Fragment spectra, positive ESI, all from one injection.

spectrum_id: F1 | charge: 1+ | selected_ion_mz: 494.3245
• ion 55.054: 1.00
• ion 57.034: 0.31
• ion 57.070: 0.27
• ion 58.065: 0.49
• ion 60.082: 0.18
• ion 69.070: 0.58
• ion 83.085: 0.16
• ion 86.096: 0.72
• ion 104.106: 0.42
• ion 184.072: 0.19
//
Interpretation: The ion is C24H49NO7P+. (p = 0.94). tR 2.7 min.
Assigned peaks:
- 55.054: C4H7+
- 57.034: C3H5O+
- 57.070: C4H9+
- 58.065: C3H8N+
- 60.082: C3H10N+
- 69.070: C5H9+
- 83.085: C6H11+
- 86.096: C5H12N+
- 104.106: C5H14NO+

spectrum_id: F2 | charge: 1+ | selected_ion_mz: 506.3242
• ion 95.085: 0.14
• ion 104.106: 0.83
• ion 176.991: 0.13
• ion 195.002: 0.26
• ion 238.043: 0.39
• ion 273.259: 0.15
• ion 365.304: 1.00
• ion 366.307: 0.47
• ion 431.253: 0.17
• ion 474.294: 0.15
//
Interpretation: LPE 20:2, C25H48NO7P, [M+H]+; lysophosphatidylethanolamine by its class-specific fragments. tR 3.5 min.
Assigned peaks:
- 95.085: C7H11+
- 273.259: C20H33+
- 365.304: C23H41O3+
- 431.253: C22H40O6P+ loss of C3H9NO

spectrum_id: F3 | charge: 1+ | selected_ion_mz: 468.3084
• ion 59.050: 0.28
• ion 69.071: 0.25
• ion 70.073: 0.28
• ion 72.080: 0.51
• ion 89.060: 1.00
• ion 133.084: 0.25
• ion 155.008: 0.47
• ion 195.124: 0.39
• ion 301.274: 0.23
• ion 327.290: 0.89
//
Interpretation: Fragments are those of a lysophosphatidylethanolamine. Mass fits LPE 17:0, C22H46NO7P, as [M+H]+. tR 3.2 min.
Assigned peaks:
- 59.050: C3H7O+
- 69.071: C5H9+
- 72.080: C4H10N+
- 89.060: C4H9O2+
- 301.274: C18H37O3+
- 327.290: C20H39O3+

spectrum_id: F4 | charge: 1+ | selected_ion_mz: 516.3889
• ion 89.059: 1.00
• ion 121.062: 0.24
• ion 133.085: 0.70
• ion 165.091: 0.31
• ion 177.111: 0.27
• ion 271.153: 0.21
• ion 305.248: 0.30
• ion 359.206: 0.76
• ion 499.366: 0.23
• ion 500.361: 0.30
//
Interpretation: The ion is C28H54NO7+. (p = 0.92). tR 5.2 min.
Assigned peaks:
- 165.091: C10H13O2+
- 271.153: C14H23O5+
- 359.206: C18H31O7+
- 500.361: C27H50NO7+ loss of CH4

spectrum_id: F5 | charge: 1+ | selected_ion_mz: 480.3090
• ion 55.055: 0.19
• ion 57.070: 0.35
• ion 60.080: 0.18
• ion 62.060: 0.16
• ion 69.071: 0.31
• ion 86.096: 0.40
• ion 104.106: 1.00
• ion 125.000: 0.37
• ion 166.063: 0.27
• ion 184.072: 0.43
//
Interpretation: lysophosphatidylcholine; LPC 15:1; C23H46NO7P; [M+H]+. tR 3.2 min.
Assigned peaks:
- 55.055: C4H7+
- 57.070: C4H9+
- 60.080: C3H10N+
- 62.060: C2H8NO+
- 69.071: C5H9+
- 86.096: C5H12N+
- 125.000: C2H6O4P+
- 166.063: C5H13NO3P+
- 184.072: C9H12O4+•

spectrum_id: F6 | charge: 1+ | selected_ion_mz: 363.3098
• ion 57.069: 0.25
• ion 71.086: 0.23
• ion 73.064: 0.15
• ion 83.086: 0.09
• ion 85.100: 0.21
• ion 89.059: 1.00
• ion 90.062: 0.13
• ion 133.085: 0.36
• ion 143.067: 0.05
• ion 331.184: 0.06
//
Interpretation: Level 3: C20H42O5 | [M+H]+ | 3,6,9,12-Tetraoxatetracosan-1-ol or isomer | CCCCCCCCCCCCOCCOCCOCCOCCO Chain, branch and double-bond positions are not determined. tR 4.9 min.
Assigned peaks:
- 57.069: C4H9+
- 71.086: C5H11+
- 73.064: C4H9O+
- 83.086: C6H11+
- 85.100: C6H13+

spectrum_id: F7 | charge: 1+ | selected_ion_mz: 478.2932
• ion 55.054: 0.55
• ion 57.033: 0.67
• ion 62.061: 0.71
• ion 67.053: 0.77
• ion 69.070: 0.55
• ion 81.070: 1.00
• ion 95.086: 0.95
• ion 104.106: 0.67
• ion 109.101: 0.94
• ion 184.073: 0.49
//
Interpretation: lysophosphatidylcholine; LPC 15:2; C23H44NO7P; [M+H]+. The chain is known only by its carbons and double bonds. tR 2.0 min.
Assigned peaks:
- 55.054: C4H7+
- 57.033: C3H5O+
- 62.061: C2H8NO+
- 67.053: C5H7+
- 69.070: C5H9+
- 81.070: C6H9+
- 95.086: C7H11+
- 104.106: C5H14NO+
- 109.101: C8H13+
- 184.073: C5H15NO4P+

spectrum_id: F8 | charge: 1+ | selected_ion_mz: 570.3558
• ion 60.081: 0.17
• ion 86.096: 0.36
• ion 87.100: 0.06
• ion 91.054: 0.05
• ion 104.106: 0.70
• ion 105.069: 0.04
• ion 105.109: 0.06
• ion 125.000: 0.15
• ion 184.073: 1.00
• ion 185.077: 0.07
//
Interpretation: lysophosphatidylcholine; LPC 22:5; C30H52NO7P; [M+H]+. tR 2.4 min.
Assigned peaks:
- 60.081: C3H10N+
- 86.096: C5H12N+
- 91.054: C7H7+
- 104.106: C5H14NO+
- 125.000: C2H6O4P+
- 184.073: C5H15NO4P+

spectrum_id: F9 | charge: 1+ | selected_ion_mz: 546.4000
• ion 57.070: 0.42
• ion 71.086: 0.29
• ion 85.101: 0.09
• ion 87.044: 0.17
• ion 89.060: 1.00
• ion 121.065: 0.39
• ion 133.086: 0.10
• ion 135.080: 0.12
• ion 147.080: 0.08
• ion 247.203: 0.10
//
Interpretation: Ion C29H56NO8+, likely [M+NH4]+ of C29H52O8; structure open. Class: Phenol ethers. (p = 0.92). tR 4.7 min.
Possible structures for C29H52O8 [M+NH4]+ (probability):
- CCCCCCCCCc1ccc(OCCOCCOCCOCCOCCOCCOCCO)cc1 (0.55)
- CCCCCCC(C)(C)c1ccc(OCCOCCOCCOCCOCCOCCOCCO)cc1 (0.09)
- CCC(C)CCC(CC)c1ccc(OCCOCCOCCOCCOCCOCCOCCO)cc1 (0.04)
- not listed (0.32)
Assigned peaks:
- 57.070: C4H9+
- 71.086: C5H11+
- 85.101: C6H13+
- 87.044: C4H7O2+
- 121.065: C8H9O+
- 135.080: C9H11O+
- 147.080: C10H11O+

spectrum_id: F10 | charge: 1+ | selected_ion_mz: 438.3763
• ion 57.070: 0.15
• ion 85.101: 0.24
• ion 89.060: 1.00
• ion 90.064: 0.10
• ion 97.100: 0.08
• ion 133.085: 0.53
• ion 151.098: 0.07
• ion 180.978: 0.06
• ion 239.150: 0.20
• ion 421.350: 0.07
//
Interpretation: Ion C23H52NO6+, likely [M+NH4]+ of C23H48O6; structure open. Class: Organooxygen compounds. (p = 0.94). tR 5.7 min.
Possible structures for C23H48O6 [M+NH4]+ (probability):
- 2-[2-[2-[2-(2-tridecoxyethoxy)ethoxy]ethoxy]ethoxy]ethanol, CCCCCCCCCCCCCOCCOCCOCCOCCOCCO (0.30)
- not listed (0.70)
Assigned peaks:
- 57.070: C4H9+
- 85.101: C6H13+
- 97.100: C7H13+
- 239.150: C10H23O6+

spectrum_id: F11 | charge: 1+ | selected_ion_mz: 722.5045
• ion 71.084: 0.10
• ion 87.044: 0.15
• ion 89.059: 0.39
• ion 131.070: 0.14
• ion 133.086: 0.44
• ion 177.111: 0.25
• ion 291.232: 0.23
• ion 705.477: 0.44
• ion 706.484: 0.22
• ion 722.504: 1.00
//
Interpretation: The ion is C37H72NO12+. (p = 0.98). tR 4.1 min.
Assigned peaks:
- 87.044: C4H7O2+
- 89.059: C4H9O2+
- 131.070: C6H11O3+
- 133.086: C6H13O3+
- 291.232: C19H31O2+
- 705.477: C37H69O12+ loss of NH3
- 722.504: C37H72NO12+ precursor

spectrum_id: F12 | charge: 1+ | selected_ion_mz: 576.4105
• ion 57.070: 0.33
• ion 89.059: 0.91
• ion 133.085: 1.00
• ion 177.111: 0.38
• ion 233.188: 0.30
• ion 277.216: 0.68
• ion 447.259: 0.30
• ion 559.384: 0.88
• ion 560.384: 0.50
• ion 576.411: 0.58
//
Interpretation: Ion C30H58NO9+, likely [M+NH4]+ of C30H54O9; structure open. (p = 0.94). tR 3.2 min.
Possible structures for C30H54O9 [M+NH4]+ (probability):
- Anapoe-X-114, CC(C)(C)CC(C)(C)c1ccc(OCCOCCOCCOCCOCCOCCOCCOCCO)cc1 (0.53)
- CCCCCCCCc1ccc(OCCOCCOCCOCCOCCOCCOCCOCCO)cc1 (0.11)
- not listed (0.36)
Assigned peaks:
- 57.070: C4H9+
- 89.059: C4H9O2+
- 133.085: C6H13O3+
- 277.216: C18H29O2+
- 447.259: C22H39O9+
- 559.384: C30H55O9+ loss of NH3
- 576.411: C30H58NO9+ precursor

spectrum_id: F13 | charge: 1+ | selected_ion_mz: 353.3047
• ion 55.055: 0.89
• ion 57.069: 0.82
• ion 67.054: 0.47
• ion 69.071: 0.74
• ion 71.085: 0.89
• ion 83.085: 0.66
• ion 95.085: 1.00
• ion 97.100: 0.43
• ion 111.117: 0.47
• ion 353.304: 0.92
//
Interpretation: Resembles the [M+H-H2O]+ spectrum of MG 16:1 (m/z 311.2581); the precursor differs by +C3H6. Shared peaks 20, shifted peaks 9. That gives C22H41O3+. Most simply C3H6 more (longer chain), position undetermined. The scaffold is a hypothesis. tR 5.1 min.
Assigned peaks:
- 55.055: C4H7+
- 57.069: C4H9+
- 67.054: C5H7+
- 69.071: C5H9+
- 71.085: C5H11+
- 83.085: C6H11+
- 95.085: C7H11+
- 97.100: C7H13+
- 111.117: C8H15+
- 353.304: C22H41O3+ precursor

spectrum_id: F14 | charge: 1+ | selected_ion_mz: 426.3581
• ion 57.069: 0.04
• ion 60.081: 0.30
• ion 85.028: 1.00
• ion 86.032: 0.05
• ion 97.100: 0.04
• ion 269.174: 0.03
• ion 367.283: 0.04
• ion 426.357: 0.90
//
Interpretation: The ion is C25H48NO4+. (p = 1.00). tR 3.3 min.
Assigned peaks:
- 57.069: C4H9+
- 60.081: C3H10N+
- 85.028: C4H5O2+
- 97.100: C7H13+
- 367.283: C22H39O4+ loss of C3H9N
- 426.357: C25H48NO4+ precursor

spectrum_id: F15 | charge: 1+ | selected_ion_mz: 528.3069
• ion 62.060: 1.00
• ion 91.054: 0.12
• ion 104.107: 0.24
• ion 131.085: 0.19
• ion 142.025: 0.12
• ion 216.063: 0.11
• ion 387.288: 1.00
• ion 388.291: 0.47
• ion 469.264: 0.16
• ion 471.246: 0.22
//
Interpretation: Fragments are those of a lysophosphatidylethanolamine. Mass fits LPE 22:5, C27H46NO7P, as [M+H]+. The chain is known only by its carbons and double bonds. tR 2.2 min.
Assigned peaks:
- 62.060: C2H8NO+
- 91.054: C7H7+
- 131.085: C10H11+
- 216.063: C5H15NO6P+
- 387.288: C25H39O3+

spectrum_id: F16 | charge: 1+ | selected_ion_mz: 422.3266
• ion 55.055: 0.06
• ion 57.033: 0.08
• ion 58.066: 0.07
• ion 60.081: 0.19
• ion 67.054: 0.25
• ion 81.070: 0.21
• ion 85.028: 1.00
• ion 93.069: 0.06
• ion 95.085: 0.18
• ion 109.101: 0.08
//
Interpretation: The ion is C25H44NO4+. (p = 1.00). tR 1.4 min.
Assigned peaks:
- 55.055: C4H7+
- 57.033: C3H5O+
- 58.066: C3H8N+
- 60.081: C3H10N+
- 67.054: C5H7+
- 81.070: C6H9+
- 85.028: C4H5O2+
- 93.069: C7H9+
- 95.085: C7H11+
- 109.101: C8H13+

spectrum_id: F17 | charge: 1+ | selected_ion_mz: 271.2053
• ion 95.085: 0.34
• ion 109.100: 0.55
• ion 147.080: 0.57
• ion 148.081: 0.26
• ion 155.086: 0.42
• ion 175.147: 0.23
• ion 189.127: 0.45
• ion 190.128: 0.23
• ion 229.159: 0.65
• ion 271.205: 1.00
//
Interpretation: The ion is C19H27O+. (p = 0.99). tR 6.0 min.
Assigned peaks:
- 95.085: C7H11+
- 147.080: C10H11O+
- 155.086: C12H11+
- 175.147: C13H19+ loss of C6H8O
- 189.127: C13H17O+ loss of C6H10
- 229.159: C16H21O+ loss of C3H6
- 271.205: C19H27O+ precursor

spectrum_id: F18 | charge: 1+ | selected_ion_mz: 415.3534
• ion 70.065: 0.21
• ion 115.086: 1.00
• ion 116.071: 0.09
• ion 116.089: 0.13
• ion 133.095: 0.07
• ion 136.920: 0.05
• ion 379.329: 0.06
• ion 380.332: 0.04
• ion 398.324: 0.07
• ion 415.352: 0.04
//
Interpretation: Ion C23H47N2O4+, likely [M+H]+ of C23H46N2O4; structure open. Class: Carboxylic acids and derivatives. (p = 0.96). tR 1.3 min.
Possible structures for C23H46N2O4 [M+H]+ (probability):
- 3-hydroxyoctadecanoyl ornithine, CCCCCCCCCCCCCCCC(O)CC(=O)NC(CCCN)C(=O)O (0.19)
- not listed (0.81)
Assigned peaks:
- 70.065: C4H8N+
- 115.086: C5H11N2O+
- 116.071: C5H10NO2+
- 415.352: C23H47N2O4+ precursor

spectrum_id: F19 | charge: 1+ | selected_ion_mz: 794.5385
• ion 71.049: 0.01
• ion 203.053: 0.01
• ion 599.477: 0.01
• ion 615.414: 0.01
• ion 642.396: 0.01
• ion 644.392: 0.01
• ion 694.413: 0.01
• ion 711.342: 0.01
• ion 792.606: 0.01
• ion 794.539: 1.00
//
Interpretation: No annotation. tR 5.9 min.

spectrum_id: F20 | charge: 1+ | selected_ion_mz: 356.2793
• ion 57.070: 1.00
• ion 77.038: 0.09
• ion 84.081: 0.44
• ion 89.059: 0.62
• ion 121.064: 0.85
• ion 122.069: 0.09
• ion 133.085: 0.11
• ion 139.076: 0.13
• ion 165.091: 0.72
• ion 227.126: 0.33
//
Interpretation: The ion is C20H38NO4+. (p = 0.96). tR 3.3 min.
Assigned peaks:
- 57.070: C4H9+
- 77.038: C6H5+
- 121.064: C8H9O+
- 139.076: C8H11O2+
- 165.091: C10H13O2+

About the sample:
Organism or sample type: Tunicata
Mass spectrometer: 6545 Q-TOF LC/MS
Preparation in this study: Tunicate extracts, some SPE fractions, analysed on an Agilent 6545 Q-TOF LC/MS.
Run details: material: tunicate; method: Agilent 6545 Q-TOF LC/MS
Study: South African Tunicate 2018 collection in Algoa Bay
